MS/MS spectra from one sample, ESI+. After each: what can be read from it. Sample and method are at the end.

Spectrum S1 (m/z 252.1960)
[{67.0552, 5%}(C5H7+) {81.0707, 5%}(C6H9+) {83.0498, 4%} {84.0452, 11%}(C4H6NO+) {86.0976, 3%} {95.0863, 11%}(C7H11+) {98.0604, 3%} {108.0448, 5%}(C6H6NO+) {109.0661, 3%} {110.0607, 10%}(C6H8NO+) {111.0444, 3%} {119.0860, 3%} {138.0918, 14%}(C8H12NO+) {152.1073, 12%}(C9H14NO+) {164.1074, 15%}(C10H14NO+) {175.1483, 9%}(C13H19+) {205.9268, 4%} {210.1854, 5%}(C13H24NO+) {217.1590, 5%}(C15H21O+) {224.2024, 3%} {234.1853, 94%}(C15H24NO+) {252.1957, 100%}(precursor)]
-> Tentative composition C15H26NO2+. Observed at 39.8 min.

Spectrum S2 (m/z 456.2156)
[{130.1463, 4%} {135.0557, 8%}(C7H7N2O+) {144.0201, 4%} {181.0982, 5%}(C9H13N2O2+) {350.1490, 8%} {364.1674, 17%}(C21H22N3O3+) {378.1812, 5%}(C22H24N3O3+) {392.1979, 15%}(C23H26N3O3+) {402.1838, 6%}(C24H24N3O3+) {410.2078, 14%}(C23H28N3O4+) {420.1923, 80%}(C24H26N3O4+) {438.2027, 100%}(C24H28N3O5+)]
-> Likely formula C24H29N3O6 ([M+H]+, ion C24H30N3O6+). Observed at 39.8 min.

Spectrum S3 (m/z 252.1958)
[{67.0551, 3%} {81.0706, 9%}(C6H9+) {83.0500, 4%}(C5H7O+) {84.0452, 9%}(C4H6NO+) {95.0864, 10%}(C7H11+) {100.0399, 4%}(C4H6NO2+) {110.0606, 17%}(C6H8NO+) {121.1017, 3%} {137.0603, 4%}(C8H9O2+) {138.0918, 13%}(C8H12NO+) {152.1077, 11%}(C9H14NO+) {164.1071, 17%}(C10H14NO+) {175.1482, 4%}(C13H19+) {177.9429, 2%} {187.9173, 4%} {205.9278, 5%} {210.1860, 3%} {211.1454, 2%} {217.1583, 3%} {234.1853, 85%}(C15H24NO+) {235.1682, 3%} {252.1959, 100%}(precursor)]
-> The ion is C15H26NO2+. Observed at 39.7 min.

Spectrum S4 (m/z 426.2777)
[{161.0717, 4%}(C9H9N2O+) {175.0867, 74%}(C10H11N2O+) {176.0702, 2%} {177.0660, 33%}(C9H9N2O2+) {228.1146, 2%} {234.1852, 21%}(C15H24NO+) {248.2010, 24%}(C16H26NO+) {250.2169, 8%}(C16H28NO+) {316.2266, 3%} {349.2536, 10%} {366.2538, 6%}(C23H32N3O+) {376.2375, 5%}(C24H30N3O+) {377.2210, 5%} {380.2695, 100%}(C24H34N3O+) {381.2538, 29%}(C24H33N2O2+) {391.2378, 9%}(C25H31N2O2+) {394.2500, 13%}(C24H32N3O2+) {408.2648, 91%}(C25H34N3O2+) {409.2489, 81%}(C25H33N2O3+) {426.2785, 13%}(precursor)]
-> Likely formula C25H35N3O3 ([M+H]+, ion C25H36N3O3+). Observed at 39.8 min.

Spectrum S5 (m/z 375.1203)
[{134.0602, 100%}(C8H8NO+) {138.0557, 4%}(C7H8NO2+) {162.0553, 9%}(C9H8NO2+) {164.0350, 3%} {178.0500, 46%}(C9H8NO3+) {180.0647, 2%} {182.0455, 25%}(C8H8NO4+) {206.0454, 3%} {227.1179, 3%} {253.0982, 13%}(C15H13N2O2+) {271.1082, 19%}(C15H15N2O3+) {297.0883, 9%}(C16H13N2O4+) {313.1172, 3%} {315.0977, 53%}(C16H15N2O5+) {329.1140, 2%}]
-> Likely formula C18H18N2O7 ([M+H]+, ion C18H19N2O7+). Observed at 39.7 min.

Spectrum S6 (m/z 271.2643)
[{55.0553, 10%}(C4H7+) {57.0710, 51%}(C4H9+) {69.0709, 21%}(C5H9+) {71.0865, 30%}(C5H11+) {81.0707, 12%}(C6H9+) {83.0864, 19%}(C6H11+) {85.1020, 16%}(C6H13+) {95.0863, 15%}(C7H11+) {96.0897, 7%} {97.0654, 7%}(C6H9O+) {97.1019, 17%}(C7H13+) {103.0760, 35%}(C5H11O2+) {109.1017, 6%}(C8H13+) {117.0914, 19%}(C6H13O2+) {121.1013, 7%}(C9H13+) {125.0965, 7%}(C8H13O+) {131.1071, 8%}(C7H15O2+) {176.1519, 9%} {235.1889, 16%} {236.1718, 13%} {253.1996, 22%} {271.2632, 100%}(precursor)]
-> Likely formula C17H34O2 ([M+H]+, ion C17H35O2+). Class: Fatty Acyls. Observed at 39.8 min.
Candidates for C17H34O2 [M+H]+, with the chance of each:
- Methyl hexadecanoate, CCCCCCCCCCCCCCCC(=O)OC, p=0.37
- something else, p=0.63

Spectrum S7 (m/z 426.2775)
[{161.0715, 3%} {175.0867, 69%}(C10H11N2O+) {177.0659, 29%}(C9H9N2O2+) {228.1136, 2%} {234.1857, 16%}(C15H24NO+) {248.2011, 16%}(C16H26NO+) {250.2167, 5%}(C16H28NO+) {316.2264, 3%} {348.2437, 3%} {349.2515, 10%} {376.2384, 10%}(C24H30N3O+) {380.2198, 3%} {380.2694, 100%}(C24H34N3O+) {381.2537, 35%}(C24H33N2O2+) {391.0937, 2%} {391.2374, 4%}(C25H31N2O2+) {394.2526, 15%} {408.2644, 98%}(C25H34N3O2+) {409.2490, 72%}(C25H33N2O3+) {426.2757, 11%}(precursor)]
-> Likely formula C25H35N3O3 ([M+H]+, ion C25H36N3O3+). Observed at 39.7 min.

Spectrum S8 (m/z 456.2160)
[{79.0209, 4%} {175.0867, 10%}(C10H11N2O+) {177.0660, 8%}(C9H9N2O2+) {190.0611, 6%}(C9H8N3O2+) {350.1502, 21%}(C20H20N3O3+) {364.1674, 8%}(C21H22N3O3+) {378.1811, 10%}(C22H24N3O3+) {392.1971, 7%}(C23H26N3O3+) {410.2078, 11%}(C23H28N3O4+) {420.1917, 83%}(C24H26N3O4+) {424.2204, 6%} {438.2028, 100%}(C24H28N3O5+)]
-> Likely formula C24H29N3O6 ([M+H]+, ion C24H30N3O6+). Observed at 39.8 min.

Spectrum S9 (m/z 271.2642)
[{55.0554, 11%} {57.0710, 46%}(C4H9+) {69.0709, 18%}(C5H9+) {71.0865, 31%}(C5H11+) {81.0708, 12%}(C6H9+) {83.0863, 17%}(C6H11+) {85.1019, 17%}(C6H13+) {95.0863, 14%}(C7H11+) {97.0653, 7%}(C6H9O+) {97.1020, 11%}(C7H13+) {103.0759, 38%}(C5H11O2+) {109.1015, 7%}(C8H13+) {117.0913, 22%}(C6H13O2+) {121.1015, 7%}(C9H13+) {125.0966, 10%}(C8H13O+) {135.1170, 9%}(C10H15+) {176.1515, 10%} {218.1626, 7%} {235.1893, 23%} {236.1730, 15%} {253.1993, 23%} {271.2632, 100%}(precursor)]
-> Likely formula C17H34O2 ([M+H]+, ion C17H35O2+). Class: Fatty Acyls. Observed at 39.7 min.
Candidates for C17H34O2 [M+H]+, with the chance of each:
- Methyl hexadecanoate, CCCCCCCCCCCCCCCC(=O)OC, p=0.37
- something else, p=0.63

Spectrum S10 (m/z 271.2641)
[{55.0553, 12%}(C4H7+) {57.0709, 54%}(C4H9+) {69.0708, 22%}(C5H9+) {71.0865, 33%}(C5H11+) {81.0707, 13%}(C6H9+) {83.0864, 20%}(C6H11+) {85.1018, 16%}(C6H13+) {95.0862, 14%}(C7H11+) {97.1018, 13%}(C7H13+) {103.0759, 35%}(C5H11O2+) {109.1017, 7%}(C8H13+) {117.0913, 19%}(C6H13O2+) {121.1016, 8%}(C9H13+) {125.0962, 7%}(C8H13O+) {131.1070, 7%}(C7H15O2+) {135.1171, 8%}(C10H15+) {176.1512, 11%} {218.1632, 10%} {235.1892, 20%} {236.1725, 15%} {253.1992, 24%} {271.2632, 100%}(precursor)]
-> Likely formula C17H34O2 ([M+H]+, ion C17H35O2+). Class: Fatty Acyls. Observed at 39.7 min.
Candidates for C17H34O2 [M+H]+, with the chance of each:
- Methyl hexadecanoate, CCCCCCCCCCCCCCCC(=O)OC, p=0.37
- something else, p=0.63

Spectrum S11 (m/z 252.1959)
[{55.0553, 3%} {64.0713, 3%} {81.0707, 6%}(C6H9+) {83.0437, 2%} {83.0497, 5%}(C5H7O+) {84.0451, 10%}(C4H6NO+) {93.0701, 3%} {95.0861, 11%}(C7H11+) {98.0611, 3%} {100.0400, 3%} {110.0603, 15%}(C6H8NO+) {121.1010, 3%} {138.0914, 21%}(C8H12NO+) {152.1072, 6%}(C9H14NO+) {164.1067, 12%}(C10H14NO+) {175.1479, 12%}(C13H19+) {187.9173, 5%} {205.9283, 4%} {211.1447, 4%} {217.1597, 4%}(C15H21O+) {234.1853, 98%}(C15H24NO+) {252.1954, 100%}(precursor)]
-> The ion is C15H26NO2+. Observed at 39.7 min.

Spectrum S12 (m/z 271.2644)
[{55.0554, 13%} {57.0710, 55%}(C4H9+) {69.0708, 20%}(C5H9+) {71.0865, 27%}(C5H11+) {81.0707, 13%}(C6H9+) {83.0864, 20%}(C6H11+) {85.1021, 17%}(C6H13+) {89.0605, 7%} {95.0863, 12%}(C7H11+) {97.1018, 17%}(C7H13+) {103.0760, 38%}(C5H11O2+) {107.0861, 6%}(C8H11+) {117.0915, 23%}(C6H13O2+) {121.1018, 8%}(C9H13+) {125.0966, 7%}(C8H13O+) {131.1070, 7%}(C7H15O2+) {135.1174, 6%}(C10H15+) {176.1517, 8%} {235.1891, 14%} {236.1730, 11%} {253.1994, 21%} {271.2633, 100%}(precursor)]
-> Likely formula C17H34O2 ([M+H]+, ion C17H35O2+). Class: Fatty Acyls. Observed at 39.8 min.
Candidates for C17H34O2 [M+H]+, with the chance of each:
- Methyl hexadecanoate, CCCCCCCCCCCCCCCC(=O)OC, p=0.37
- something else, p=0.63

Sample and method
Organism or sample type: Streptomyces coelicolor
MS platform: Diones UltiMate 3000
Preparation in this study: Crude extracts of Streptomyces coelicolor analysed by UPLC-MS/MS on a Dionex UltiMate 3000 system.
Title: Streptomyces data August 2019
